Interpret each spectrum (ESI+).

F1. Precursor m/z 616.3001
70.0660:0.979 C4H8N+
120.0813:0.374 C8H10N+
183.1490:0.042 C10H19N2O+
229.1552:1.000 C11H21N2O3+
376.2278:0.043 C25H30NO2+
ID: C30H42N5O9+; most likely C30H41N5O9 as [M+H]+. No structure assigned. It comes off at 6.6 min.
Ranked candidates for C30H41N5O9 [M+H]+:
- 0.12 CCC(C)C(NC(=O)C1CCCN1C(=O)C(Cc1ccccc1)NC(=O)C(CCC(=O)O)NC(=O)C1CCC(=O)N1)C(=O)O (in silico)
- 0.09 CC(C)CC(NC(=O)C1CCCN1C(=O)C(Cc1ccccc1)NC(=O)C(CCC(=O)O)NC(=O)C1CCC(=O)N1)C(=O)O (in silico)
- 0.79 something else

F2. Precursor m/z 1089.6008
70.0660:0.837 C4H8N+
72.0816:0.337 C4H10N+
86.0972:0.076 C5H12N+
115.0869:0.054 C5H11N2O+
120.0811:0.138 C8H10N+
127.0871:0.165 C6H11N2O+
136.0760:0.188 C8H10NO+
155.0819:0.285 C7H11N2O2+
173.1288:0.452 C8H17N2O2+
183.1490:0.058 C10H19N2O+
201.1238:0.609 C9H17N2O3+
217.1339:0.277 C13H17N2O+
229.1323:0.053
229.1551:1.000 C11H21N2O3+
233.1293:0.075 C13H17N2O2+
245.1287:0.133 C14H17N2O2+
255.1702:0.067 C13H23N2O3+
261.1236:0.051 C14H17N2O3+
286.1766:0.218 C13H24N3O4+
300.1920:0.243 C14H26N3O4+
337.2249:0.052 C17H29N4O3+
383.2298:0.394
ID: C55H81N10O13+; most likely C55H80N10O13 as [M+H]+. No structure assigned. It comes off at 6.8 min.
Ranked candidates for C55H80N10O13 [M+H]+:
- 0.49 CCC(C)C(NC(=O)C1CCCN1C(=O)CNC(=O)C1CCCN1C(=O)C(Cc1ccccc1)NC(=O)C1CCCN1C(=O)C(Cc1ccc(O)cc1)NC(=O)C(NC(=O)C(CC(C)C)NC(=O)C(N)CO)C(C)C)C(=O)O
- 0.51 something else

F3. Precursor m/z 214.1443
69.0709:0.047 C5H9+
70.0660:0.040
84.0816:0.032
86.0972:0.112 C5H12N+
97.0656:0.033
112.0760:0.049 C6H10NO+
126.1282:0.467 C8H16N+
150.1282:0.119 C10H16N+
168.1387:1.000 C10H18NO+
172.1336:0.386 C9H18NO2+
214.1442:0.828 C11H20NO3+ precursor
ID: C11H20NO3+; most likely C11H19NO3 as [M+H]+. No structure assigned. Class: Carboxylic acids and derivatives. It comes off at 7.1 min.
Ranked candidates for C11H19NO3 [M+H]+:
- 0.30 4-methyl-2-[[(Z)-4-oxopent-2-en-2-yl]amino]pentanoic acid, CC(=O)C=C(C)NC(CC(C)C)C(=O)O
- 0.03 CCC(C)C(NC(C)=CC(C)=O)C(=O)O (in silico)
- 0.67 something else

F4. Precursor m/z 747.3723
70.0660:1.000 C4H8N+
86.0972:0.254 C5H12N+
116.0711:0.101 C5H10NO2+
136.0760:0.079 C8H10NO+
233.1289:0.733 C13H17N2O2+
261.1239:0.255 C14H17N2O3+
279.1353:0.031
376.1863:0.098
ID: Composition C39H51N6O9+; not identified further. Class: Polypeptides. It comes off at 7.3 min.

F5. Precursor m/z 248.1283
91.0551:0.025
96.0815:0.068 C6H10N+
100.0763:0.055 C5H10NO+
103.0547:0.073 C8H7+
107.0494:0.044 C7H7O+
110.0608:0.093 C6H8NO+
120.0811:0.157 C8H10N+
128.0618:0.027
131.0496:0.154 C9H7O+
143.0858:0.035 C11H11+
144.0810:0.159 C10H10N+
149.0599:0.051 C9H9O2+
160.1124:0.679 C11H14N+
184.1128:0.101 C13H14N+
202.1231:0.833 C13H16NO+
206.1181:0.497 C12H16NO2+
248.1286:1.000 C14H18NO3+ precursor
ID: C14H18NO3+; most likely C14H17NO3 as [M+H]+. No structure assigned. Class: Carboxylic acids and derivatives. It comes off at 7.4 min.
Ranked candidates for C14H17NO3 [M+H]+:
- 0.44 2-(4-oxopent-2-en-2-ylamino)-3-phenylpropanoic acid, CC(=O)C=C(C)NC(Cc1ccccc1)C(=O)O
- 0.56 something else

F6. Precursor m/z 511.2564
70.0660:0.252 C4H8N+
130.0655:0.109 C9H8N+
227.1184:0.692 C14H15N2O+
229.1557:0.158 C11H21N2O3+
255.1133:1.000 C15H15N2O2+
283.1081:0.317 C16H15N2O3+
380.1624:0.043 C21H22N3O4+
ID: C27H35N4O6+; most likely C27H34N4O6 as [M+H]+. No structure assigned. It comes off at 7.6 min.

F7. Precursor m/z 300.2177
57.0707:0.050 C4H9+
71.0865:0.042 C5H11+
100.0765:0.073 C5H10NO+
128.0710:1.000 C6H10NO2+
142.0866:0.278 C7H12NO2+
188.0921:0.446 C8H14NO4+
254.2120:0.108 C15H28NO2+
300.2174:0.487 C16H30NO4+ precursor
ID: C16H30NO4+; most likely C16H29NO4 as [M+H]+. No structure assigned. Class: Carboxylic acids and derivatives. It comes off at 7.7 min.
Ranked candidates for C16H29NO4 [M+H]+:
- 0.22 4-(2-ethylhexoxy)-4-oxo-2-pyrrolidin-1-ylbutanoic acid, CCCCC(CC)COC(=O)CC(C(=O)O)N1CCCC1
- 0.08 CCCCC(CC)COC(=O)CCN1CCCC1C(=O)O (in silico)
- 0.70 something else

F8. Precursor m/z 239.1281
57.0344:0.045 C3H5O+
59.0501:0.813 C3H7O+
105.0341:1.000 C7H5O+
117.0916:0.033
163.0757:0.917 C10H11O2+
ID: C13H19O4+; most likely C13H18O4 as [M+H]+. No structure assigned. It comes off at 7.9 min.
Ranked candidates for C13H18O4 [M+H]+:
- 0.14 2-[2-(2-methoxyethoxy)ethoxy]-1-phenylethanone, COCCOCCOCC(=O)c1ccccc1
- 0.09 1-(2-hydroxypropoxy)propan-2-yl benzoate, CC(O)COCC(C)OC(=O)c1ccccc1
- 0.77 something else

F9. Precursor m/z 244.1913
67.0552:0.040
81.0707:0.111 C6H9+
83.0863:0.095 C6H11+
93.0706:0.033
95.0862:0.074 C7H11+
97.1018:0.057 C7H13+
107.0861:0.076 C8H11+
121.1018:0.069 C9H13+
163.1485:0.166 C12H19+
173.1328:0.047 C13H17+
180.1751:0.336 C12H22N+
181.1592:0.064 C12H21O+
198.1853:0.062 C12H24NO+
208.1699:0.179 C13H22NO+
226.1806:1.000 C13H24NO2+
ID: C13H26NO3+; most likely C13H25NO3 as [M+H]+. No structure assigned. Class: Fatty Acyls. It comes off at 8.1 min.
Ranked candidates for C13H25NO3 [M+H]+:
- 0.21 13-amino-13-oxotridecanoic acid, NC(=O)CCCCCCCCCCCC(=O)O (in silico)
- 0.79 something else

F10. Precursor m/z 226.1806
55.0551:0.120 C4H7+
57.0709:0.080 C4H9+
67.0550:0.104 C5H7+
69.0707:0.089 C5H9+
81.0707:0.339 C6H9+
83.0863:0.254 C6H11+
86.0970:0.083
93.0705:0.108 C7H9+
95.0863:0.295 C7H11+
97.1019:0.179 C7H13+
107.0862:0.223 C8H11+
111.0810:0.102 C7H11O+
121.1019:0.192 C9H13+
124.1126:0.091 C8H14N+
163.1485:0.385 C12H19+
173.1331:0.100
180.1751:0.828 C12H22N+
181.1590:0.108 C12H21O+
185.1292:0.125
198.1859:0.113
208.1698:0.278
226.1806:1.000 C13H24NO2+ precursor
ID: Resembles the [M+H-H2O]+ spectrum of FA 13:1;O2 (m/z 227.1642); the precursor differs by +HN -O. That gives C13H24NO2+. The link is tentative. May be an in-source fragment of F9. It comes off at 8.1 min.

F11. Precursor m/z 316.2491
57.0708:0.112 C4H9+
71.0863:0.095 C5H11+
88.0400:0.418 C3H6NO2+
98.0972:0.053 C6H12N+
140.1073:0.133 C8H14NO+
144.1024:0.223 C7H14NO2+
158.1180:1.000 C8H16NO2+
204.1235:0.510 C9H18NO4+
270.2433:0.198 C16H32NO2+
316.2490:0.357 C17H34NO4+ precursor
ID: Composition C17H34NO4+; not identified further. Class: Carboxylic acids and derivatives. It comes off at 8.3 min.

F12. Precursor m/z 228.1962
55.0552:0.174 C4H7+
67.0551:0.275 C5H7+
69.0707:0.202 C5H9+
81.0707:0.471 C6H9+
83.0863:0.405 C6H11+
93.0705:0.112 C7H9+
95.0863:1.000 C7H11+
97.0655:0.092 C6H9O+
97.1019:0.301 C7H13+
107.0863:0.077 C8H11+
109.1018:0.680 C8H13+
111.0811:0.102 C7H11O+
119.0861:0.198 C9H11+
133.1016:0.225 C10H13+
147.1172:0.107 C11H15+
149.1326:0.083 C11H17+
151.1485:0.132 C11H19+
163.9409:0.116
175.1486:0.758 C13H19+
193.1594:0.277 C13H21O+
211.1695:0.115 C13H23O2+
228.1967:0.148 C13H26NO2+ precursor
ID: Composition C13H26NO2+; not identified further. Class: Fatty Acyls. It comes off at 8.7 min.

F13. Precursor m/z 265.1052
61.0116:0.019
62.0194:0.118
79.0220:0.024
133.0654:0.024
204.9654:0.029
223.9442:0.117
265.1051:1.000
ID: Unknown. It comes off at 8.8 min.

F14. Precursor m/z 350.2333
57.0708:0.076 C4H9+
71.0865:0.121 C5H11+
132.0812:0.823 C9H10N+
174.0918:0.184 C11H12NO+
178.0866:0.555 C10H12NO2+
192.1024:1.000 C11H14NO2+
238.1077:0.569 C12H16NO4+
304.2276:0.198 C19H30NO2+
350.2334:0.446 C20H32NO4+ precursor
ID: C20H32NO4+; most likely C20H31NO4 as [M+H]+. No structure assigned. Class: Carboxylic acids and derivatives. It comes off at 8.9 min.
Ranked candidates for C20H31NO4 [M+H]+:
- 0.16 CCCCC(CC)COC(=O)CCNC(Cc1ccccc1)C(=O)O (in silico)
- 0.84 something else

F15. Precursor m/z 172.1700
57.0708:0.061 C4H9+
60.0453:0.017 C2H6NO+
67.0552:0.052 C5H7+
71.0865:0.022 C5H11+
72.0817:0.021 C4H10N+
74.0609:0.063 C3H8NO+
81.0708:0.017 C6H9+
88.0765:0.233 C4H10NO+
89.9408:0.034
100.1125:0.024 C6H14N+
101.1158:0.030
102.0920:0.112 C5H12NO+
107.9510:0.026
109.1021:0.102 C8H13+
116.1076:0.022 C6H14NO+
130.9668:0.088
131.0532:0.016
143.1504:0.039
148.9772:0.060
149.0126:0.023
155.1066:0.022
172.1701:1.000 C10H22NO+ precursor
ID: C10H22NO+; most likely C10H21NO as [M+H]+. No structure assigned. It comes off at 9.5 min.
Ranked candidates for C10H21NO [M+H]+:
- 0.12 Decanamide, CCCCCCCCCC(N)=O
- 0.07 N,N-Dimethyloctanamide, CCCCCCCC(=O)N(C)C
- 0.81 something else

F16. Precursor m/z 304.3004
58.0661:0.163 C3H8N+
91.0550:0.529 C7H7+
212.2377:0.264 C14H30N+
304.3004:1.000 C21H38N+ precursor
ID: [M]+ of C21H38N: Benzododecinium, CCCCCCCCCCCC[N+](C)(C)Cc1ccccc1, or an isomer much like it. Class: Benzene and substituted derivatives. It comes off at 9.9 min.
Ranked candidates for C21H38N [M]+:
- 0.97 Benzododecinium, CCCCCCCCCCCC[N+](C)(C)Cc1ccccc1
- 0.03 something else

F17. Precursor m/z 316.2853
57.0707:0.410 C4H9+
67.0550:0.332 C5H7+
69.0708:0.778 C5H9+
71.0865:0.467 C5H11+
81.0707:0.993 C6H9+
83.0863:0.847 C6H11+
95.0862:1.000 C7H11+
97.1019:0.827 C7H13+
107.0862:0.246 C8H11+
109.1019:0.574 C8H13+
111.1175:0.395 C8H15+
119.0861:0.293 C9H11+
121.1018:0.258 C9H13+
123.1173:0.334 C9H15+
133.1014:0.314 C10H13+
135.1170:0.250 C10H15+
147.1171:0.328 C11H15+
161.1332:0.281 C12H17+
245.2267:0.777 C18H29+
263.2368:0.636 C18H31O+
280.2643:0.583 C18H34NO+
298.2739:0.249 C18H36NO2+
ID: Composition C18H38NO3+; not identified further. It comes off at 10.0 min.

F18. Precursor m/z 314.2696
57.0708:0.883 C4H9+
67.0551:0.323 C5H7+
69.0707:0.197 C5H9+
81.0706:0.292 C6H9+
93.0706:0.174 C7H9+
95.0862:0.283 C7H11+
107.0861:0.196 C8H11+
109.1017:0.729 C8H13+
123.1173:0.284 C9H15+
127.1122:0.595 C8H15O+
135.1173:0.415 C10H15+
153.1275:0.295 C10H17O+
155.1068:0.448 C9H15O2+
169.1225:0.305 C10H17O2+
170.1180:0.169 C9H16NO2+
170.1546:0.324 C10H20NO+
172.1337:1.000 C9H18NO2+
173.1179:0.462 C9H17O3+
187.1335:0.306 C10H19O3+
261.2216:0.175 C18H29O+
279.2327:0.930 C18H31O2+
296.2594:0.592 C18H34NO2+
ID: Composition C18H36NO3+; not identified further. Class: Fatty Acyls. It comes off at 10.2 min.

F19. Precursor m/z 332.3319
58.0661:0.180 C3H8N+
91.0550:0.480 C7H7+
240.2691:0.243 C16H34N+
332.3318:1.000 C23H42N+ precursor
ID: [M]+ of C23H42N: Benzyl-dimethyl-tetradecylammonium, CCCCCCCCCCCCCC[N+](C)(C)Cc1ccccc1, or an isomer much like it. Class: Benzene and substituted derivatives. It comes off at 10.6 min.
Ranked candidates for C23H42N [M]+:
- 0.97 Benzyl-dimethyl-tetradecylammonium, CCCCCCCCCCCCCC[N+](C)(C)Cc1ccccc1
- 0.03 something else

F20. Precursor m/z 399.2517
55.0552:0.426 C4H7+
57.0708:0.979 C4H9+ (piece *CCCC)
59.0501:0.099 C3H7O+
83.0863:0.369 C6H11+
98.9849:0.228 H4O4P+
101.0967:0.370 C6H13O+ (piece *CCOCCCC)
125.0008:0.044 C2H6O4P+
143.0107:0.240 C2H8O5P+
199.0735:1.000 C6H16O5P+
243.0995:0.038
299.1621:0.342 C12H28O6P+ (piece *OP(=O)(OCCOCCCC)OCCOCCCC)
399.2505:0.081 C18H40O7P+ precursor
ID: C18H39O7P, seen as [M+H]+; assigned to Tri(butoxyethyl)phosphate, CCCCOCCOP(=O)(OCCOCCCC)OCCOCCCC. Class: Organic phosphoric acids and derivatives. It comes off at 11.2 min.
Ranked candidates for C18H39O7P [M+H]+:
- 0.97 Tri(butoxyethyl)phosphate, CCCCOCCOP(=O)(OCCOCCCC)OCCOCCCC
- 0.03 something else

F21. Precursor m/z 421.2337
80.9487:0.139
90.9774:0.080
113.0501:0.051
146.9821:0.728 C2H5NaO4P+
158.9646:0.073
203.0455:0.061 C6H13NaO4P+
216.9220:0.081
221.0557:0.139 C6H15NaO5P+
297.0920:0.058
321.1441:0.287 C12H27NaO6P+
421.2330:1.000 C18H39NaO7P+ precursor
ID: C18H39NaO7P+; most likely C18H39O7P as [M+Na]+. No structure assigned. It comes off at 11.2 min.
Ranked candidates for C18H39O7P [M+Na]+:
- 0.17 Tri(butoxyethyl)phosphate, CCCCOCCOP(=O)(OCCOCCCC)OCCOCCCC
- 0.83 something else

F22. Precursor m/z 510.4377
89.0605:0.915
133.0863:0.661
168.1840:0.045
177.1125:0.189
280.2838:0.048
283.1753:1.000 C12H27O7+
510.4394:0.095 C27H60NO7+ precursor
ID: C27H60NO7+; most likely C27H56O7 as [M+NH4]+. No structure assigned. It comes off at 11.7 min.
Ranked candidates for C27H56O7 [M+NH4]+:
- 0.36 CCCCCCCCCCCCCCCOCCOCCOCCOCCOCCOCCO
- 0.07 CCCCCCCCCCCCCC(C)OCCOCCOCCOCCOCCOCCO (in silico)
- 0.57 something else

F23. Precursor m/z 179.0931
68.0504:0.053 C4H6N+
95.0611:0.246 C5H7N2+
96.0564:0.033
97.0403:0.037
120.0562:0.050 C6H6N3+
137.0826:1.000 C6H9N4+
179.0932:0.157 C8H11N4O+ precursor
ID: Composition C8H11N4O+; not identified further. It comes off at 12.1 min.

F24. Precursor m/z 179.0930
68.0503:0.056 C4H6N+
95.0611:0.316 C5H7N2+
96.0563:0.059 C4H6N3+
97.0405:0.035
110.0718:0.042 C5H8N3+
120.0560:0.058 C6H6N3+
137.0825:1.000 C6H9N4+
179.0930:0.137 C8H11N4O+ precursor
ID: Composition C8H11N4O+; not identified further. It comes off at 12.5 min.

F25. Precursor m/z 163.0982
54.0348:1.000 C3H4N+
81.0455:0.357 C4H5N2+
82.0536:0.064
98.0719:0.080 C4H8N3+
122.0718:0.345 C6H8N3+
123.0800:0.064
140.0823:0.214
163.0982:0.394 C8H11N4+ precursor
ID: Composition C8H11N4+; not identified further. It comes off at 13.7 min.

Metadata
Organism: Akkermansia muciniphila
MS platform: Q Exactive
Preparation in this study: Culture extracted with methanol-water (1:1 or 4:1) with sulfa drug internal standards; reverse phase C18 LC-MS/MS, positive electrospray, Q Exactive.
This injection: treatment: no chemical mixture (control); time: 0 h; method: C18 reverse phase, positive ESI, Q Exactive; extract: methanol-water 1:1; strain: ATCC BAA-835
Project: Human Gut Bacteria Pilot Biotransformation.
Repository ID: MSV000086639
